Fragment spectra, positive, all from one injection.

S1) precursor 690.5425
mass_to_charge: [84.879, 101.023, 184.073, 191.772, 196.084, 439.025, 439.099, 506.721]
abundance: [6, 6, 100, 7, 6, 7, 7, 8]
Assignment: Lipid: PC O-30:1 (C38H76NO7P, [M+H]+).
Annotated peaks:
  184.073 C5H15NO4P+
  101.023 C4H5O3+

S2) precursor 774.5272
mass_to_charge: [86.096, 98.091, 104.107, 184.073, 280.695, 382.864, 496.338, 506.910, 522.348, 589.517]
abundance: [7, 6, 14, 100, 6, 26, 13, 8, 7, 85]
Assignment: [M+H]+ of PS 35:2, C41H76NO10P (rule-based lipid annotation). Only the total of carbons and double bonds is known.
Annotated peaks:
  589.517 C38H69O4+ (C3H8NO6P lost)
  496.338 C24H51NO7P+

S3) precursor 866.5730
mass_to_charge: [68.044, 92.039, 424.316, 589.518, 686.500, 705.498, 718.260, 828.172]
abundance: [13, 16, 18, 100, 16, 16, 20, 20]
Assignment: Fragments are those of a phosphatidylinositol. Mass fits PI 35:2, C44H81O13P, as [M+NH4]+.
Annotated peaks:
  589.518 C38H69O4+
  424.316 C21H47NO5P+

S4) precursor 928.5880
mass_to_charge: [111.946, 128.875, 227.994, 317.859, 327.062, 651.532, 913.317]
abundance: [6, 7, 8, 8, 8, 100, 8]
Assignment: Lipid: PI 40:6 (C49H83O13P, [M+NH4]+). Sum composition; the individual chains are not resolved.
Annotated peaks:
  327.062 C14H16O7P+

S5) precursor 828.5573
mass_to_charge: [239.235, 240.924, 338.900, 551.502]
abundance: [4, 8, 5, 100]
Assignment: PI 32:0, C41H79O13P, [M+NH4]+; phosphatidylinositol by its class-specific fragments.
Annotated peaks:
  551.502 C35H67O4+
  239.235 C16H31O+

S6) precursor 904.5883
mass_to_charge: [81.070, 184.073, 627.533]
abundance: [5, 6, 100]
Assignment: Level 3: PI 38:4 | C47H83O13P | [M+NH4]+. Sum composition; the individual chains are not resolved.
Annotated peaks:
  627.533 C41H71O4+
  81.070 C6H9+

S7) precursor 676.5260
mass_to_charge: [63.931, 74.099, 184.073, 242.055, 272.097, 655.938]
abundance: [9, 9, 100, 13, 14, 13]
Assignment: Lipid: PC O-29:1 (C37H74NO7P, [M+H]+).
Annotated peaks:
  184.073 C5H15NO4P+

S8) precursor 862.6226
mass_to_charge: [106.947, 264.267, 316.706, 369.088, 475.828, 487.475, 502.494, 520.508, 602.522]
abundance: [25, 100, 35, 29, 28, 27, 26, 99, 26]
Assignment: C46H88NO13+; most likely C46H87NO13 as [M+H]+. No structure assigned. Likely class: Sphingolipids. Estimated probability 0.98.
Annotated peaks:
  602.522 C39H70O4+•
  520.508 C34H66NO2+
  502.494 C34H64NO+
  487.475 C33H61NO+•
  264.267 C18H34N+

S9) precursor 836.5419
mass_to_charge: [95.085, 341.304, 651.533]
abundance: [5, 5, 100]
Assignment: Fragments are those of a phosphatidylserine. Mass fits PS 40:6, C46H78NO10P, as [M+H]+. Only the total of carbons and double bonds is known.
Annotated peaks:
  341.304 C21H41O3+
  95.085 C7H11+

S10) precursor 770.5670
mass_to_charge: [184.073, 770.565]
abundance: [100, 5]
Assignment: Ion formula C43H81NO8P+; adduct and structure open. Estimated probability 0.93.
Annotated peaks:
  770.565 C43H81NO8P+ (precursor)
  184.073 C5H15NO4P+

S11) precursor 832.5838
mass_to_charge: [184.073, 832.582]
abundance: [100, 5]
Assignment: C48H83NO8P+; most likely C48H82NO8P as [M+H]+. No structure assigned. Estimated probability 1.00.
Annotated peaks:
  832.582 C48H83NO8P+ (precursor)
  184.073 C5H15NO4P+

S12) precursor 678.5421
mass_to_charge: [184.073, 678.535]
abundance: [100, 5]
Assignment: ether phosphatidylcholine; PC O-29:0; C37H76NO7P; [M+H]+. Only the total of carbons and double bonds is known.
Annotated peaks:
  678.535 C37H77NO7P+ (precursor)
  184.073 C5H15NO4P+

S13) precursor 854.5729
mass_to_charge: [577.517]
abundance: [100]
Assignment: [M+NH4]+ of PI 34:1, C43H81O13P (rule-based lipid annotation). Only the total of carbons and double bonds is known.
Annotated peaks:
  577.517 C37H69O4+

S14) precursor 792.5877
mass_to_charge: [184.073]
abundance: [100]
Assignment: [M+H]+ of PC O-38:6, C46H82NO7P (rule-based lipid annotation). Sum composition; the individual chains are not resolved.
Annotated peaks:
  184.073 C5H15NO4P+

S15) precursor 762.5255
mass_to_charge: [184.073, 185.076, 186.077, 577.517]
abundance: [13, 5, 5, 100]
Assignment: phosphatidylserine; PS 34:1; C40H76NO10P; [M+H]+.
Annotated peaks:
  577.517 C37H69O4+ (C3H8NO6P lost)

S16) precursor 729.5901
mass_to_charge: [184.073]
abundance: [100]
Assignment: SM 36:2;O2, C41H81N2O6P, [M+H]+; sphingomyelin by its class-specific fragments. Only the total of carbons and double bonds is known.
Annotated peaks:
  184.073 C5H15NO4P+

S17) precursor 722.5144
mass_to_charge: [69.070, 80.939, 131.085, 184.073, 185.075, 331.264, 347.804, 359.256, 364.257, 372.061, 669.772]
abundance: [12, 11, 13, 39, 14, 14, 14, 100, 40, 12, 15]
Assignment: Ion formula C41H73NO7P+; adduct and structure open. Estimated probability 0.92.
Annotated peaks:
  359.256 C23H35O3+
  331.264 C22H35O2+
  184.073 C5H15NO4P+
  131.085 C10H11+
  69.070 C5H9+

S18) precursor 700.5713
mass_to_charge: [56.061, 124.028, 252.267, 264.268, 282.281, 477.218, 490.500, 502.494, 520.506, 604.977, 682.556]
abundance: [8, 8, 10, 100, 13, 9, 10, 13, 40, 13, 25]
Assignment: Head-group and chain ions give hexosylceramide: HexCer 18:1;O2/16:0, C40H77NO8, [M+H]+.
Annotated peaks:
  682.556 C40H76NO7+ (H2O lost)
  520.506 C34H66NO2+ (C6H12O6 lost)
  502.494 C34H64NO+ (C6H14O7 lost)
  264.268 C18H34N+
  252.267 C17H34N+

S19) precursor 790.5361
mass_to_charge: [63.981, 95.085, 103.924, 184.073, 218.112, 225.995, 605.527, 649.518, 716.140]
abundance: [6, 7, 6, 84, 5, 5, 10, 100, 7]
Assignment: Ion formula C45H77NO8P+; adduct and structure open. Likely class: Glycerophospholipids. Estimated probability 0.99.
Annotated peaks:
  649.518 C43H69O4+ (C2H8NO4P lost)
  184.073 C5H15NO4P+
  95.085 C7H11+

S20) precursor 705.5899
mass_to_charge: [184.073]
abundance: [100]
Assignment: Ion formula C39H82N2O6P+; adduct and structure open. Estimated probability 0.97.
Annotated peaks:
  184.073 C5H15NO4P+

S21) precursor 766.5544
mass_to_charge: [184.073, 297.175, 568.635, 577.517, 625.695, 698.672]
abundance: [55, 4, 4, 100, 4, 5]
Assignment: Level 4: C40H81NO10P+.
Annotated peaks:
  577.517 C37H69O4+ (C3H12NO6P lost)
  184.073 C5H15NO4P+

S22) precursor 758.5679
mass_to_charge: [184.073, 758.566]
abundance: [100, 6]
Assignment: C42H81NO8P+; most likely C42H80NO8P as [M+H]+. No structure assigned. Likely class: Glycerophospholipids. Estimated probability 1.00.
Annotated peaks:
  758.566 C42H81NO8P+ (precursor)
  184.073 C5H15NO4P+

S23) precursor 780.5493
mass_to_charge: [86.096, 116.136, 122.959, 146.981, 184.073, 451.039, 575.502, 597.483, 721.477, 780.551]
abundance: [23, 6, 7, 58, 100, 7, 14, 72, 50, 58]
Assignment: Ion formula C42H80NNaO8P+; adduct and structure open. Likely class: Glycerophospholipids. Estimated probability 0.99.
Annotated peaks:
  780.551 C42H80NNaO8P+ (precursor)
  721.477 C39H71NaO8P+ (C3H9N lost)
  146.981 C2H5NaO4P+
  86.096 C5H12N+

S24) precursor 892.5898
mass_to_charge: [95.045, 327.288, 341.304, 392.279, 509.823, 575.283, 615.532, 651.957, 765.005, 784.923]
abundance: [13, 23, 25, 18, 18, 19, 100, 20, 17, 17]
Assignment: Level 3: PI 37:3 | C46H83O13P | [M+NH4]+.
Annotated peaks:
  615.532 C40H71O4+
  392.279 C23H38NO4+
  341.304 C21H41O3+
  327.288 C20H39O3+

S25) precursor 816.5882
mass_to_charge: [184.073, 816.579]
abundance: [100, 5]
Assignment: [M+H]+ of PC O-40:8, C48H82NO7P (rule-based lipid annotation). Only the total of carbons and double bonds is known.
Annotated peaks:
  816.579 C48H83NO7P+ (precursor)
  184.073 C5H15NO4P+

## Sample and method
Sample origin: Homo sapiens
Instrument: Thermo Q Exactive Orbitrap
Genotype: empty vector control
Strain: CWR22res
Material: prostate cancer cells
Extract: butanol-methanol 1:1
Sample metadata: chromatography: Reversed phase; Acquity CSH C18 (100 x 2.1mm, 1.7um); condition: CWR22res_EV
Title: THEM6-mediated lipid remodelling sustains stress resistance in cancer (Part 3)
